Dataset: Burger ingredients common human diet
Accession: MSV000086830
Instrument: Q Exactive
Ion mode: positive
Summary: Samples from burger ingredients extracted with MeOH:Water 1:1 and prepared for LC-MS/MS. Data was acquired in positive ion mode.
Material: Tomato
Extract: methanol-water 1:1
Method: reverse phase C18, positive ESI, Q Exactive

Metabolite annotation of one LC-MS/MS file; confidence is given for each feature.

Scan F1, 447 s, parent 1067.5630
85.029 <999> C4H5O2+
383.331 <959> C27H43O+
145.050 <846> C6H9O4+
163.060 <566> C6H11O5+
127.039 <512> C6H7O3+
255.211 <395>
91.039 <374>
401.341 <373> C27H45O2+
97.029 <325> C5H5O2+
61.029 <201> C2H5O2+
159.117 <179> C12H15+
253.195 <135>
325.114 <125> C12H21O10+
121.102 <114>
81.070 <109> C6H9+
213.165 <108>
133.102 <94> C10H13+
145.102 <86> C11H13+
273.223 <84>
99.081 <79>
95.086 <79> C7H11+
109.102 <77> C8H13+
161.133 <74> C12H17+
69.071 <70> C5H9+
199.149 <68>
69.034 <67> C4H5O+
241.196 <67>
365.322 <64> C27H41+
185.133 <64>
187.149 <62> C14H19+
113.097 <62>
109.028 <60> C6H5O2+
93.070 <58> C7H9+
173.133 <58> C13H17+
105.070 <58> C8H9+
147.117 <53> C11H15+
Call: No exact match. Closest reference: Mogroside IV-A, CC(CCC(OC1OC(COC2OC(CO)C(O)C(O)C2O)C(O)C(O)C1O)C(C)(C)O)C1CCC2(C)C3CC=C4C(CCC(OC5OC(COC6OC(CO)C(O)C(O)C6O)C(O)C(O)C5O)C4(C)C)C3(C)C(O)CC12C ([M+H]+ 1125.6051), shifted by -58.0419 (-C3H6O). 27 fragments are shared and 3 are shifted. Formula C51H86O23, [M+H]+. The scaffold is a hypothesis.

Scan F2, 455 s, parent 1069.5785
385.347 <999> C27H45O+
85.029 <891> C4H5O2+
145.050 <741> C6H9O4+
163.060 <552> C6H11O5+
127.039 <475> C6H7O3+
97.029 <323> C5H5O2+
91.039 <295> C3H7O3+
135.117 <247> C10H15+
257.226 <231> C19H29+
143.143 <169> C9H19O+
189.164 <159> C14H21+
69.070 <148> C5H9+
403.358 <134> C27H47O2+
325.112 <131>
109.102 <130> C8H13+
83.086 <125> C6H11+
95.086 <123> C7H11+
271.243 <119> C20H31+
61.029 <119> C2H5O2+
81.070 <114> C6H9+
243.212 <113> C18H27+
121.101 <106>
149.133 <105> C11H17+
367.337 <105> C27H43+
203.180 <98> C15H23+
147.117 <98> C11H15+
161.132 <92> C12H17+
215.180 <86> C16H23+
217.196 <81> C16H25+
109.029 <75> C6H5O2+
197.190 <72> C13H25O+
175.148 <65> C13H19+
113.096 <63> C7H13O+
123.117 <63> C9H15+
177.164 <57> C13H21+
169.159 <55> C11H21O+
Call: Ion formula C51H89O23+; adduct and structure open.

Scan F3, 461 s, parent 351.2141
351.215 <999> precursor
277.217 <136> C18H29O2+ (H3NaO3 lost)
81.070 <94> C6H9+
95.086 <90> C7H11+
93.070 <90> C7H9+
161.133 <87> C12H17+ (C6H15NaO5 lost)
259.206 <82> C18H27O+ (H5NaO4 lost)
111.081 <75> C7H11O+
119.086 <71> C9H11+
147.117 <69> C11H15+
71.086 <68> C5H11+
107.086 <65> C8H11+
67.055 <59> C5H7+
133.101 <56> C10H13+
99.081 <53> C6H11O+
121.101 <53>
105.070 <52> C8H9+
135.117 <47> C10H15+
79.054 <46> C6H7+
109.101 <45> C8H13+
91.054 <41> C7H7+
175.148 <40> C13H19+ (C5H13NaO5 lost)
241.196 <39>
85.101 <38> C6H13+
55.055 <37> C4H7+
149.133 <37> C11H17+
83.086 <36> C6H11+
151.112 <35> C10H15O+
165.128 <35> C11H17O+ (C7H15NaO4 lost)
69.070 <32> C5H9+
231.211 <31> C17H27+ (CH5NaO5 lost)
55.018 <30> C3H3O+
113.096 <30> C7H13O+
179.143 <30> C12H19O+ (C6H13NaO4 lost)
163.112 <29> C11H15O+ (C7H17NaO4 lost)
185.133 <28> C14H17+ (C4H15NaO5 lost)
Call: Ion C18H32NaO5+, likely [M+Na]+ of C18H32O5; structure open. Likely class: Fatty Acyls. Another ion of the same compound would help confirm this.

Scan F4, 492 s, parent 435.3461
81.070 <999> C6H9+
69.070 <926> C5H9+
417.337 <824> C27H45O3+ (H2O lost)
95.086 <778> C7H11+
71.086 <725> C5H11+
93.070 <719> C7H9+
121.101 <651>
67.055 <599> C5H7+
99.081 <567> C6H11O+
107.086 <543> C8H11+
139.112 <519> C9H15O+
399.326 <507> C27H43O2+ (2 H2O lost)
119.086 <498> C9H11+
125.096 <492> C8H13O+
109.101 <477> C8H13+
97.101 <471> C7H13+
277.216 <470> C18H29O2+ (C9H18O2 lost)
303.232 <433> C20H31O2+ (C7H16O2 lost)
105.070 <412> C8H9+
79.055 <381> C6H7+
55.055 <378> C4H7+
147.117 <373> C11H15+
83.086 <370> C6H11+
135.117 <346> C10H15+
151.112 <323> C10H15O+
161.133 <300> C12H17+
133.101 <288> C10H13+
175.148 <287> C13H19+
231.211 <282> C17H27+
123.117 <271> C9H15+
131.086 <267> C10H11+
435.348 <259> precursor
91.054 <248> C7H7+
85.101 <222> C6H13+
145.101 <218> C11H13+
117.070 <218> C9H9+
Call: Ion formula C27H47O4+; adduct and structure open.

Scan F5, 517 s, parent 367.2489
275.201 <999> C18H27O2+ (C3H8O3 lost)
367.249 <735> precursor
107.086 <245> C8H11+
149.096 <222> C10H13O+
133.101 <190> C10H13+
349.238 <183> C21H33O4+ (H2O lost)
81.070 <162> C6H9+
125.097 <158> C8H13O+
93.070 <156> C7H9+
71.086 <147>
95.086 <147> C7H11+
159.117 <145> C12H15+
131.086 <142> C10H11+
135.117 <139> C10H15+
119.086 <138> C9H11+
145.101 <131> C11H13+
293.213 <122>
227.129 <121>
105.070 <119> C8H9+
257.190 <116> C18H25O+ (C3H10O4 lost)
109.102 <114> C8H13+
121.101 <112>
177.128 <101> C12H17O+ (C9H18O4 lost)
99.081 <101>
55.055 <90> C4H7+
67.055 <89> C5H7+
79.055 <87> C6H7+
83.086 <87> C6H11+
189.112 <86>
91.887 <86>
331.227 <84> C21H31O3+ (2 H2O lost)
91.054 <83> C7H7+
147.117 <82> C11H15+
117.071 <78> C9H9+
229.196 <72> C17H25+ (C4H10O5 lost)
171.102 <70>
Call: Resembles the [M+H-H2O]+ spectrum of FA 18:2;O3 (m/z 311.2217); the precursor differs by +C3H4O. 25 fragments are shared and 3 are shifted. Ion formula C21H35O5+. The link is tentative.

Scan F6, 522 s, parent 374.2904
157.123 <999> C9H17O2+
293.211 <940> C18H29O3+ (C2H11NO2 lost)
311.222 <529> C18H31O4+ (C2H9NO lost)
211.133 <330>
139.112 <291> C9H15O+
74.097 <232>
173.117 <221> C9H17O3+
275.201 <212> C18H27O2+ (C2H13NO3 lost)
155.107 <200> C9H15O2+
91.890 <117>
67.055 <116> C5H7+
109.101 <104> C8H13+
151.112 <99> C10H15O+
177.129 <92>
193.123 <91> C12H17O2+ (C8H23NO3 lost)
99.081 <89> C6H11O+
69.070 <85> C5H9+
81.070 <79> C6H9+
119.086 <74> C9H11+
93.070 <71> C7H9+
333.203 <68>
361.884 <65>
304.151 <64>
Call: Ion formula C20H40NO5+; adduct and structure open.

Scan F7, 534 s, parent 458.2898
458.290 <999> precursor
138.128 <216> C9H16N+
310.239 <140> C18H32NO3+ (C9H8O2 lost)
292.227 <118> C18H30NO2+ (C9H10O3 lost)
412.287 <98>
440.280 <97> C27H38NO4+ (H2O lost)
103.055 <71> C8H7+
131.049 <64> C9H7O+
107.049 <50> C7H7O+
50.921 <49>
104.899 <42>
372.063 <42>
55.002 <34>
Call: Ion formula C27H40NO5+; adduct and structure open.

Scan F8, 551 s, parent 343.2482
293.211 <999> C18H29O3+ (CH6O2 lost)
71.086 <509> C5H11+
99.081 <448> C6H11O+
139.112 <345> C9H15O+
173.117 <253> C9H17O3+ (C10H18O2 lost)
155.107 <226> C9H15O2+ (C10H20O3 lost)
109.101 <128> C8H13+
97.101 <116> C7H13+
125.096 <103> C8H13O+
275.200 <95> C18H27O2+ (CH8O3 lost)
67.055 <77> C5H7+
211.133 <75> C12H19O3+ (C7H16O2 lost)
107.085 <69> C8H11+
83.086 <63> C6H11+
189.112 <62> C9H17O4+ (C10H18O lost)
81.070 <58> C6H9+
93.070 <55> C7H9+
95.086 <50> C7H11+
157.122 <47> C9H17O2+ (C10H18O3 lost)
209.154 <43> C13H21O2+ (C6H14O3 lost)
177.127 <43> C12H17O+ (C7H18O4 lost)
74.097 <42>
151.112 <40>
91.054 <37>
171.102 <35>
193.122 <34>
311.223 <34>
55.055 <34>
69.070 <33>
119.086 <32>
149.133 <30>
177.055 <28>
165.127 <25>
159.117 <24>
137.096 <24>
135.081 <22>
Call: Ion C19H35O5+, likely [M+H]+ of C19H34O5; structure open. Likely class: Fatty Acyls.

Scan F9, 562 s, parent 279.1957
279.196 <999> precursor
261.185 <278> C17H25O2+ (H2O lost)
95.049 <276> C6H7O+ (C11H20O2 lost)
151.112 <276> C10H15O+ (C7H12O2 lost)
153.091 <263> C9H13O2+ (C8H14O lost)
214.923 <259>
95.086 <234> C7H11+ (C10H16O3 lost)
163.112 <194> C11H15O+ (C6H12O2 lost)
81.070 <173> C6H9+ (C11H18O3 lost)
71.086 <151> C5H11+
233.191 <148> C16H25O+ (CH2O2 lost)
99.080 <140> C6H11O+ (C11H16O2 lost)
135.117 <134> C10H15+ (C7H12O3 lost)
93.070 <130> C7H9+ (C10H18O3 lost)
109.101 <127> C8H13+ (C9H14O3 lost)
125.096 <126> C8H13O+ (C9H14O2 lost)
213.923 <122>
67.055 <121> C5H7+
141.091 <109> C8H13O2+ (C9H14O lost)
223.133 <108> C13H19O3+ (C4H8 lost)
107.086 <99> C8H11+ (C9H16O3 lost)
119.086 <96> C9H11+ (C8H16O3 lost)
237.939 <96>
121.101 <91>
145.101 <88> C11H13+ (C6H14O3 lost)
69.070 <88> C5H9+
123.081 <83> C8H11O+ (C9H16O2 lost)
135.081 <78> C9H11O+ (C8H16O2 lost)
91.054 <76> C7H7+ (C10H20O3 lost)
57.070 <71> C4H9+
105.070 <70> C8H9+ (C9H18O3 lost)
97.065 <70> C6H9O+ (C11H18O2 lost)
79.054 <69> C6H7+
149.023 <67>
133.101 <64> C10H13+ (C7H14O3 lost)
83.086 <63> C6H11+ (C11H16O3 lost)
Call: Ion formula C17H27O3+; adduct and structure open.

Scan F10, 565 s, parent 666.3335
69.034 <999> C4H5O+
155.071 <305> C8H11O3+
259.118 <129> C12H19O6+
241.108 <118> C12H17O5+
87.044 <80> C4H7O2+
173.081 <72> C8H13O4+
462.098 <47>
257.944 <43>
219.821 <39>
75.108 <35>
65.978 <32>
Call: Ion C30H52NO15+, likely [M+NH4]+ of C30H48O15; structure open.
Possible structures for C30H48O15 [M+NH4]+ (probability): CCOC(=O)CC(C)OC(=O)CC(C)OC(=O)CC(C)OC(=O)CC(C)OC(=O)CC(C)OC(=O)CC(C)OC(=O)CC(C)O (in silico): 17% | not listed: 83%

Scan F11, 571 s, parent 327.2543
277.216 <999> C18H29O2+ (CH6O2 lost)
81.070 <556> C6H9+
67.055 <429> C5H7+
95.086 <402> C7H11+
109.101 <397> C8H13+
93.070 <383> C7H9+
125.096 <371> C8H13O+
107.086 <356> C8H11+
149.133 <282> C11H17+ (C8H18O4 lost)
295.226 <268>
135.117 <261> C10H15+ (C9H20O4 lost)
121.101 <258>
83.086 <255> C6H11+
97.101 <253> C7H13+
69.070 <253> C5H9+
165.128 <253> C11H17O+ (C8H18O3 lost)
79.054 <240> C6H7+
309.243 <235>
85.101 <215> C6H13+
113.096 <213>
147.117 <211> C11H15+ (C8H20O4 lost)
123.081 <202>
55.055 <197> C4H7+
139.112 <183> C9H15O+ (C10H20O3 lost)
111.081 <181> C7H11O+
259.206 <180>
137.096 <177> C9H13O+ (C10H22O3 lost)
161.133 <176> C12H17+ (C7H18O4 lost)
151.112 <175> C10H15O+ (C9H20O3 lost)
71.086 <173> C5H11+
133.101 <171> C10H13+ (C9H22O4 lost)
249.221 <168>
91.054 <162> C7H7+
97.065 <148> C6H9O+
119.086 <148> C9H11+
99.081 <137>
Call: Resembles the [M+H-H2O]+ spectrum of FA 18:1;O methyl ester (m/z 295.2632); the precursor differs by +O2. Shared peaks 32, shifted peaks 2. That gives C19H35O4+. The formula is firmer than the structure.

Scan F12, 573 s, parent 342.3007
109.101 <999> C8H13+
173.118 <661> C9H17O3+ (C11H23N lost)
175.148 <602> C13H19+ (C7H21NO3 lost)
155.107 <490> C9H15O2+ (C11H25NO lost)
67.055 <405> C5H7+
243.211 <382> C18H27+ (C2H13NO3 lost)
95.086 <286> C7H11+
121.101 <269>
119.085 <265> C9H11+
99.081 <256> C6H11O+
71.086 <243> C5H11+
279.232 <219> C18H31O2+ (C2H9NO lost)
81.070 <177> C6H9+
261.221 <151> C18H29O+ (C2H11NO2 lost)
135.117 <149> C10H15+
152.107 <131> C9H14NO+ (C11H26O2 lost)
173.133 <126> C13H17+ (C7H23NO3 lost)
93.070 <116> C7H9+
201.164 <110>
159.117 <109> C12H15+ (C8H25NO3 lost)
107.086 <103> C8H11+
83.086 <96> C6H11+
153.127 <94> C10H17O+ (C10H23NO2 lost)
127.112 <91> C8H15O+
145.102 <89> C11H13+ (C9H27NO3 lost)
306.207 <85>
137.096 <82> C9H13O+
324.217 <82>
74.097 <77>
71.050 <77> C4H7O+
203.181 <76>
55.055 <70> C4H7+
133.101 <70> C10H13+
108.045 <68>
147.117 <68> C11H15+ (C9H25NO3 lost)
170.118 <67> C9H16NO2+ (C11H24O lost)
Call: Tentative composition C20H40NO3+.

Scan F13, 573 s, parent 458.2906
458.291 <999> precursor
138.128 <213> C9H16N+
292.227 <143> C18H30NO2+ (C9H10O3 lost)
440.280 <137> C27H38NO4+ (H2O lost)
310.238 <119> C18H32NO3+ (C9H8O2 lost)
412.286 <106> C26H38NO3+ (CH2O2 lost)
131.049 <81> C9H7O+
103.054 <74> C8H7+
50.921 <45>
107.049 <30> C7H7O+
344.187 <17> C20H26NO4+ (C7H14O lost)
50.919 <14>
79.055 <14> C6H7+
293.211 <14> C18H29O3+ (C9H11NO2 lost)
91.054 <10> C7H7+
430.253 <10>
240.176 <10> C17H22N+
120.081 <9> C8H10N+
244.134 <9> C15H18NO2+
314.212 <9> C20H28NO2+ (C7H12O3 lost)
286.178 <8>
105.070 <7>
91.887 <7>
194.905 <7>
362.962 <7>
371.884 <7>
131.968 <7>
403.792 <7>
213.225 <6>
236.771 <6>
74.097 <6>
71.086 <6>
164.011 <5>
Call: Ion formula C27H40NO5+; adduct and structure open.

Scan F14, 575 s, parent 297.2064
279.196 <999> C17H27O3+ (H2O lost)
71.086 <271> C5H11+
81.070 <229> C6H9+
95.086 <207> C7H11+
99.081 <204> C6H11O+ (C11H18O3 lost)
97.065 <196> C6H9O+
261.186 <165> C17H25O2+ (2 H2O lost)
121.101 <164>
109.102 <138> C8H13+ (C9H16O4 lost)
297.206 <136> precursor
67.055 <128> C5H7+
133.065 <107> C9H9O+ (C8H20O3 lost)
135.117 <106> C10H15+ (C7H14O4 lost)
167.107 <91> C10H15O2+ (C7H14O2 lost)
151.112 <91> C10H15O+ (C7H14O3 lost)
69.070 <87> C5H9+
93.070 <86> C7H9+
107.086 <85> C8H11+ (C9H18O4 lost)
123.080 <79> C8H11O+ (C9H18O3 lost)
95.049 <78> C6H7O+
279.230 <76>
163.112 <73> C11H15O+ (C6H14O3 lost)
233.190 <73> C16H25O+ (CH2O2 + H2O lost)
119.086 <69> C9H11+ (C8H18O4 lost)
79.055 <67> C6H7+
83.086 <61> C6H11+
55.055 <60> C4H7+
55.018 <57> C3H3O+
125.096 <56> C8H13O+ (C9H16O3 lost)
223.133 <56> C13H19O3+ (C4H10O lost)
123.117 <54> C9H15+ (C8H14O4 lost)
131.085 <51> C10H11+ (C7H18O4 lost)
57.071 <51> C4H9+
97.101 <47> C7H13+
91.054 <46> C7H7+
141.091 <45> C8H13O2+ (C9H16O2 lost)
Call: Ion formula C17H29O4+; adduct and structure open.

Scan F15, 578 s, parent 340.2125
149.024 <999> C8H5O3+ (C10H25NO2 lost)
277.144 <344> C16H21O4+ (C2H9NO lost)
57.070 <224> C4H9+
203.071 <139>
175.076 <54> C11H11O2+ (C7H19NO3 lost)
55.055 <49> C4H7+
205.086 <29>
74.097 <22>
Call: Ion C18H30NO5+, likely [M+NH4]+ of C18H26O5; structure open.

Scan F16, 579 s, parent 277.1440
149.024 <999> C8H5O3+ (C8H16O lost)
57.070 <192> C4H9+
175.076 <124> C11H11O2+ (C5H10O2 lost)
55.055 <99> C4H7+
203.070 <88> C12H11O3+ (C4H10O lost)
277.144 <56> precursor
135.117 <36>
107.086 <31>
93.070 <31>
81.070 <24>
121.102 <24>
95.086 <22>
67.055 <20>
161.060 <20>
Call: Ion formula C16H21O4+; adduct and structure open. Likely class: Benzene and substituted derivatives. Co-elutes with F15, which gives this ion as a fragment: possibly formed in the source.

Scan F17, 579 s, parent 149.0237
149.023 <999> precursor
121.028 <158> C7H5O2+ (CO lost)
107.086 <43>
65.039 <25> C5H5+ (C3O3 lost)
81.070 <23>
121.039 <21>
79.055 <19>
93.070 <19>
121.101 <19>
130.966 <14>
Call: Ion formula C8H5O3+; adduct and structure open.

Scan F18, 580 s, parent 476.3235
95.086 <999> C7H11+
279.232 <992> C18H31O2+ (C6H15NO6 lost)
81.070 <990> C6H9+
67.055 <562> C5H7+
109.101 <324> C8H13+
123.117 <297> C9H15+
137.133 <245> C10H17+
163.039 <185> C9H7O3+
173.133 <172> C13H17+
209.154 <118> C13H21O2+
151.148 <111> C11H19+
135.117 <105> C10H15+
159.117 <102> C12H15+
164.042 <97>
121.101 <95>
223.169 <89> C14H23O2+
93.070 <86> C7H9+
131.086 <72> C10H11+
149.133 <72> C11H17+
83.086 <70> C6H11+
261.222 <69> C18H29O+
69.070 <67> C5H9+
191.144 <63> C13H19O+
181.122 <63> C11H17O2+
187.148 <63> C14H19+
195.139 <62> C12H19O2+
243.211 <62> C18H27+
147.117 <58> C11H15+
179.144 <57> C12H19O+
97.101 <52> C7H13+
163.148 <51> C12H19+
177.164 <50> C13H21+
300.245 <49>
79.055 <45> C6H7+
474.446 <44>
461.751 <42>
Call: Ion C24H46NO8+, likely [M+NH4]+ of C24H42O8; structure open.
